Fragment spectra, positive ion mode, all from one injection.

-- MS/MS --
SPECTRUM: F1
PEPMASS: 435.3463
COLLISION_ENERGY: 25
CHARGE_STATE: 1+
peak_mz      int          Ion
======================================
83.0491      9.50         C5H7O+
101.0597     13.45        C5H9O2+
109.1012     8.68         C8H13+
115.0760     8.62         C6H11O2+
127.1119     18.52        C8H15O+
140.9068     9.91
145.1011     11.51        C11H13+
150.9330     14.26
202.0777     20.39
213.1641     16.24        C16H21+
253.1949     14.69
255.2113     14.23
274.2246     9.19
363.3054     33.79        C27H39+ loss of H8O4
381.3159     92.29        C27H41O+ loss of 3 H2O
382.3203     20.78
393.2981     37.89
394.3012     26.51
399.3261     100.00       C27H43O2+ loss of 2 H2O
400.3301     18.62
417.3369     45.29        C27H45O3+ loss of H2O
418.3412     10.39
Interpretation: Composition C27H47O4+; not identified further. Likely class: Steroids and steroid derivatives. (p = 0.99). Elutes at 17.8 min.

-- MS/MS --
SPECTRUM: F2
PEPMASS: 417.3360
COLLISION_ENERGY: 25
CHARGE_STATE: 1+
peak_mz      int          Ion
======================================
95.0859      5.40         C7H11+
109.1012     8.25         C8H13+
127.1117     23.97        C8H15O+
145.1008     7.94         C11H13+
147.1165     6.88         C11H15+
159.1168     7.28         C12H15+
173.1322     5.46         C13H17+
199.1483     5.49         C15H19+
201.1637     7.36         C15H21+
202.0777     11.63
213.1637     8.19         C16H21+
227.1796     8.44         C17H23+
253.1943     13.02
255.2111     13.04        C19H27+
295.2422     11.85
363.3052     28.52        C27H39+ loss of 3 H2O
381.3159     100.00       C27H41O+ loss of 2 H2O
381.3403     7.03
382.3190     22.28
399.3262     82.76        C27H43O2+ loss of H2O
400.3291     18.81
417.3368     41.53        precursor
Interpretation: Composition C27H45O3+; not identified further. Likely class: Steroids and steroid derivatives. (p = 1.00). Elutes at 17.8 min.

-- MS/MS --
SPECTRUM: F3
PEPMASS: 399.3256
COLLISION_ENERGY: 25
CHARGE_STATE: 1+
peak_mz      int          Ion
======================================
71.0856      4.45         C5H11+
85.0285      100.00       C4H5O2+
85.1013      2.26
101.0597     2.60
109.1012     4.18         C8H13+
111.0442     4.68         C6H7O2+
127.1118     3.56
129.0546     5.83
144.1019     5.31
147.0650     4.39
202.0777     2.28
213.1639     2.45
239.2366     3.66
253.1953     2.53
255.1954     4.31
255.2103     2.15
283.2635     4.46         C18H35O2+
341.2687     20.58
363.3047     3.45
381.3152     22.53        C27H41O+ loss of H2O
382.3188     4.65
399.3258     15.05        precursor
Interpretation: Ion formula probably C27H43O2+. (p = 0.54). Elutes at 17.8 min.

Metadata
Sample origin: Homo sapiens
Acquired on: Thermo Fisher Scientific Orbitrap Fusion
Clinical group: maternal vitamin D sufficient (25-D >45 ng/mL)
Extract: methanol
Material: infant stool
Run details: chromatography: Reversed phase; Phenomenex Luna C18 (100 mm x 1 mm, 3-micron, 100 angstrom Pore); vitamin d status: High; sample source: Infant Stool MS Ionization
Project: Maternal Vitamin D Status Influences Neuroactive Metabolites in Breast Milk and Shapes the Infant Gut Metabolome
